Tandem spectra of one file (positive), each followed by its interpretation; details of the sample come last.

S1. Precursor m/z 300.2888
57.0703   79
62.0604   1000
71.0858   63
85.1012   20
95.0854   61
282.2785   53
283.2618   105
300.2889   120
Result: Losses: H3N (ammonia) to 283.2618. Level 2: Palmitoylethanolamide | C18H37NO2 | [M+H]+ | CCCCCCCCCCCCCCCC(=O)NCCO The spectrum does not place double bonds or branches. RT 438 s.

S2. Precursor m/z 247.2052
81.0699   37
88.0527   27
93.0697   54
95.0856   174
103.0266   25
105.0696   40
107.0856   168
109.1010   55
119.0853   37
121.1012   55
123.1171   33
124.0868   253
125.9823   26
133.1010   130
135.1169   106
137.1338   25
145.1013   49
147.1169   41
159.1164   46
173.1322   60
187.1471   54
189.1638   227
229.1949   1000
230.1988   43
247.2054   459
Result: Fragment formulas: 229.1949 C17H25+, 189.1638 C14H21+, 107.0856 C8H11+, 95.0856 C7H11+. Ion formula C17H27O+; adduct and structure open. RT 427 s.
Candidates for C17H26O [M+H]+, with the chance of each: CC(=O)CC1(C)C2CC3(CC=C2C)C(C)CCC13 (0.13); CCC=CCC=CCC=CCC=CCCC(C)=O (in silico) (0.03); other (0.84)

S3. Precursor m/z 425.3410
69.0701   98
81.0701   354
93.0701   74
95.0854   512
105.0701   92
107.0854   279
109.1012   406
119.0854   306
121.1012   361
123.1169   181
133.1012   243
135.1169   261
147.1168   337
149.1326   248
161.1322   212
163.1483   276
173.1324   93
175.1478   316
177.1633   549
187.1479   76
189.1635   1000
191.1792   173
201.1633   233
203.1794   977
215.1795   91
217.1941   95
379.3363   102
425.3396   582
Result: Fragment formulas: 203.1794 C15H23+, 189.1635 C14H21+, 177.1633 C13H21+, 95.0854 C7H11+. Ion formula C29H45O2+; adduct and structure open. RT 435 s.

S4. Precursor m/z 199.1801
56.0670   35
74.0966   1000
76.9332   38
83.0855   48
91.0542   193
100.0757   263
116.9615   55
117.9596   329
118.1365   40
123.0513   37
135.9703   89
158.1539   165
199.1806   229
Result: Fragments: 158.1539 C9H20NO+, 100.0757 C5H10NO+, 91.0542 C7H7+, 83.0855 C6H11+, 74.0966 C4H12N+. Ion C11H23N2O+, likely [M+H]+ of C11H22N2O; structure open. RT 451 s.
Candidates for C11H22N2O [M+H]+, with the chance of each: 3-cyclohexyl-1,1-diethylurea, CCN(CC)C(=O)NC1CCCCC1 (0.38); other (0.62)

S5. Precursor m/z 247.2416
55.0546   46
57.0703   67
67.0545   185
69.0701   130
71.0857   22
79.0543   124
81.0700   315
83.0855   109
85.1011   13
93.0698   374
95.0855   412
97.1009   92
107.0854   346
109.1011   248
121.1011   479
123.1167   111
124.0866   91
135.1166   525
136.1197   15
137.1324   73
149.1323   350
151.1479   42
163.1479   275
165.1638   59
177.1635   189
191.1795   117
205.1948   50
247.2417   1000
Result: Peaks explained: 149.1323 C11H17+, 135.1166 C10H15+, 121.1011 C9H13+, 107.0854 C8H11+, 95.0855 C7H11+, 93.0698 C7H9+. Ion formula C18H31+; adduct and structure open. RT 418 s.

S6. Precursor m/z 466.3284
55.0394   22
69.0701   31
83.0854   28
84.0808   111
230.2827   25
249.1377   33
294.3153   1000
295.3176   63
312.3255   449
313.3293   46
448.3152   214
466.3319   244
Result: Fragment formulas: 312.3255 C20H42NO+, 294.3153 C20H40N+. Ion C23H49NO6P+, likely [M+H]+ of C23H48NO6P; structure open. RT 423 s.
Candidates for C23H48NO6P [M+H]+, with the chance of each: CCCCCCCCC=CCCCCCCCCNCCOP(=O)(O)OCC(O)CO (in silico) (0.09); other (0.91)

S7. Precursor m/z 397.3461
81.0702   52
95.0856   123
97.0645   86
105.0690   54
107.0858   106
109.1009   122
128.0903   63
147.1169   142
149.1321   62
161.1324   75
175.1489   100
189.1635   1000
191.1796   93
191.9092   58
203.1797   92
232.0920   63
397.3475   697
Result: Peaks explained: 189.1635 C14H21+, 147.1169 C11H15+. Ion formula C28H45O+; adduct and structure open. RT 452 s.

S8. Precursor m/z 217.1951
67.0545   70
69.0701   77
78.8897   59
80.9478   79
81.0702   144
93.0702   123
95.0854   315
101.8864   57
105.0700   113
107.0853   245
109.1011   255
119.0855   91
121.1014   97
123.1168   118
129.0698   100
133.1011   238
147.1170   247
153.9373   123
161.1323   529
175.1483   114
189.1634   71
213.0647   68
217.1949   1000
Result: Main product ions: 161.1323 C12H17+, 147.1170 C11H15+, 133.1011 C10H13+, 109.1011 C8H13+, 107.0853 C8H11+, 95.0854 C7H11+. Ion formula C16H25+; adduct and structure open. RT 426 s.

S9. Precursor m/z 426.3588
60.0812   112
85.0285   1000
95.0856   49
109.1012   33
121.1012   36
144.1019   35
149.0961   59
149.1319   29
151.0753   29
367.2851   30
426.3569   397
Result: Fragment formulas: 149.0961 C10H13O+, 95.0856 C7H11+, 85.0285 C4H5O2+, 60.0812 C3H10N+. Ion formula C25H48NO4+; adduct and structure open. RT 415 s.

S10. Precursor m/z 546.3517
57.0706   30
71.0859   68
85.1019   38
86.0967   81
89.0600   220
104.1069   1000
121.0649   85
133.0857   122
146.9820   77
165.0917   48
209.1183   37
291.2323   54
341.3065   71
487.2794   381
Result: Main product ions: 487.2794 C23H45NaO7P+, 104.1069 C5H14NO+. [M+Na]+ of LPC 18:0, C26H54NO7P; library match, given at the level the spectrum supports. The spectrum gives chain length, not branching or attachment site. RT 416 s.

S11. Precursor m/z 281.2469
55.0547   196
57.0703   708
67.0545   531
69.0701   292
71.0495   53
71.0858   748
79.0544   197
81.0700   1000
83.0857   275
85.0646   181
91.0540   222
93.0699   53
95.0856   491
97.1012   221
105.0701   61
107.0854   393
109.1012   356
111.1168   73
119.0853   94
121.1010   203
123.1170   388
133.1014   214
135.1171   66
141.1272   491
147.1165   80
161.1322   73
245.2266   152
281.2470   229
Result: Peaks explained: 81.0700 C6H9+, 71.0858 C5H11+, 67.0545 C5H7+, 57.0703 C4H9+. Ion formula C18H33O2+; adduct and structure open. RT 430 s.

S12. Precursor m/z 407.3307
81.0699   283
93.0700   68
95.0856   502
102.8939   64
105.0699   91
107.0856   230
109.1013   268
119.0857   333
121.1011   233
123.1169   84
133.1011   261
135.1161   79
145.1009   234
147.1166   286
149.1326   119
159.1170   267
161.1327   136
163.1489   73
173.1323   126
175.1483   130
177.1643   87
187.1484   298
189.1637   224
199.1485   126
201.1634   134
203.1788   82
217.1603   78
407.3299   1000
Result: Fragments: 119.0857 C9H11+, 95.0856 C7H11+. Ion formula C29H43O+; adduct and structure open. RT 416 s.

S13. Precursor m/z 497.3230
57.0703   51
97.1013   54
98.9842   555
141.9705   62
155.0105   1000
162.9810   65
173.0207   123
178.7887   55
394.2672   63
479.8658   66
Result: Main product ions: 173.0207 C3H10O6P+, 155.0105 C3H8O5P+, 98.9842 H4O4P+. [M+H]+ of LPG O-18:1, C24H49O8P. RT 449 s.

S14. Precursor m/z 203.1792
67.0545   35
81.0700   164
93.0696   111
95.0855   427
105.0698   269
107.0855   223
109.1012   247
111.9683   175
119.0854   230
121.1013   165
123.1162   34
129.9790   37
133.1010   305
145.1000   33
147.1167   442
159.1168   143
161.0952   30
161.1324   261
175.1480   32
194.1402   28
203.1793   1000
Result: Fragment formulas: 147.1167 C11H15+, 133.1010 C10H13+, 105.0698 C8H9+, 95.0855 C7H11+. Ion formula C15H23+; adduct and structure open. RT 422 s.

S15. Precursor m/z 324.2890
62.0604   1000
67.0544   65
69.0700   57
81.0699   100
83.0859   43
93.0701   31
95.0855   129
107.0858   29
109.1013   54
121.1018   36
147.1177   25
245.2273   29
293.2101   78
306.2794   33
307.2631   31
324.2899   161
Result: Fragment formulas: 95.0855 C7H11+, 81.0699 C6H9+, 62.0604 C2H8NO+. [M+H]+ of NAE 18:2, C20H37NO2. RT 418 s.

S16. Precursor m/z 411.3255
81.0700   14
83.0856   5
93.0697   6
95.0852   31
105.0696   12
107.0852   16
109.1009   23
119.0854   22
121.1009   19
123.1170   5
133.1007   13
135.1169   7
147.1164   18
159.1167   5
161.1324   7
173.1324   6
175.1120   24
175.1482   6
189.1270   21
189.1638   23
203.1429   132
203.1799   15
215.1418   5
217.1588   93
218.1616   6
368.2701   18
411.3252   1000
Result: Assigned ions: 217.1588 C15H21O+, 203.1429 C14H19O+, 189.1638 C14H21+, 175.1120 C12H15O+, 109.1009 C8H13+, 95.0852 C7H11+. Ion formula C28H43O2+; adduct and structure open. RT 440 s.

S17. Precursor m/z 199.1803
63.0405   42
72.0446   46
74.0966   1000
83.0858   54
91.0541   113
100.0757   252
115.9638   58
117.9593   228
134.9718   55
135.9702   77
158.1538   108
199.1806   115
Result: Main product ions: 100.0757 C5H10NO+, 74.0966 C4H12N+. Ion C11H23N2O+, likely [M+H]+ of C11H22N2O; structure open. RT 414 s.
Candidates for C11H22N2O [M+H]+, with the chance of each: 3-cyclohexyl-1,1-diethylurea, CCN(CC)C(=O)NC1CCCCC1 (0.38); other (0.62)

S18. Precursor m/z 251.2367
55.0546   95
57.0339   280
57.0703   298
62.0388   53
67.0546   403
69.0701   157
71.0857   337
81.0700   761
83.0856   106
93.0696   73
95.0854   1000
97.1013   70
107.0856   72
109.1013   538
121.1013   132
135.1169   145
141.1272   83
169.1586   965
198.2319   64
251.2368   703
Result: Assigned ions: 169.1586 C11H21O+, 109.1013 C8H13+, 95.0854 C7H11+, 81.0700 C6H9+, 71.0857 C5H11+, 67.0546 C5H7+. Ion formula C17H31O+; adduct and structure open. Class: Organooxygen compounds. RT 413 s.

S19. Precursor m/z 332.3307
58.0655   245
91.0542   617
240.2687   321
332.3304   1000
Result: Benzyl-dimethyl-tetradecylammonium, CCCCCCCCCCCCCC[N+](C)(C)Cc1ccccc1 or a close isomer (C23H42N, [M]+). Class: Benzene and substituted derivatives. RT 423 s.
Candidates for C23H42N [M]+, with the chance of each: Benzyl-dimethyl-tetradecylammonium, CCCCCCCCCCCCCC[N+](C)(C)Cc1ccccc1 (0.97); other (0.03)

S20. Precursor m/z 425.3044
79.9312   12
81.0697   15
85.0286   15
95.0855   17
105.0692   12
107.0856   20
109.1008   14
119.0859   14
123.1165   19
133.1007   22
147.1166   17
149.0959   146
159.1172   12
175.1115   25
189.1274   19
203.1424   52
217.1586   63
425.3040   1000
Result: Fragments: 217.1586 C15H21O+, 203.1424 C14H19O+, 175.1115 C12H15O+, 149.0959 C10H13O+, 133.1007 C10H13+, 107.0856 C8H11+. Ion formula C28H41O3+; adduct and structure open. RT 412 s.

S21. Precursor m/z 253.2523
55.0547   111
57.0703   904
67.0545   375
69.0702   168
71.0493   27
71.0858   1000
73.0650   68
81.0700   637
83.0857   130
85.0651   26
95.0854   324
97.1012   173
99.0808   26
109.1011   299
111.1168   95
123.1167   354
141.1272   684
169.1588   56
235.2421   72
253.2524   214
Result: Main product ions: 141.1272 C9H17O+, 71.0858 C5H11+, 57.0703 C4H9+. Ion formula C17H33O+; adduct and structure open. RT 430 s.

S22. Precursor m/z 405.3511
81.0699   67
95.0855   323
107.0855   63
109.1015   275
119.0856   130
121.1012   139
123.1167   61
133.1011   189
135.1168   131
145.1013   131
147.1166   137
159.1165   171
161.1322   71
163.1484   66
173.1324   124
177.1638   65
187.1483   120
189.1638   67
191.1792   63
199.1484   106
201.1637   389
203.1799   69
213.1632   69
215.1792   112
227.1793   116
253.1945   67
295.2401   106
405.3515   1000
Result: Peaks explained: 201.1637 C15H21+, 159.1165 C12H15+, 133.1011 C10H13+, 121.1012 C9H13+, 109.1015 C8H13+, 95.0855 C7H11+. Ion formula C30H45+; adduct and structure open. RT 427 s.

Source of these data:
Species: Mus musculus
MS platform: Q Exactive
Latitude and longitude as deposited: 42.06 N, 87.67 W
Method: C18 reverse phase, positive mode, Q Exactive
Material: stool
Time: post stress
Extract: methanol-water (1:1)
Treatment: MV
Sleep: ad libitum
Strain: C57BL/6N
Title: ONR Primary - Stool
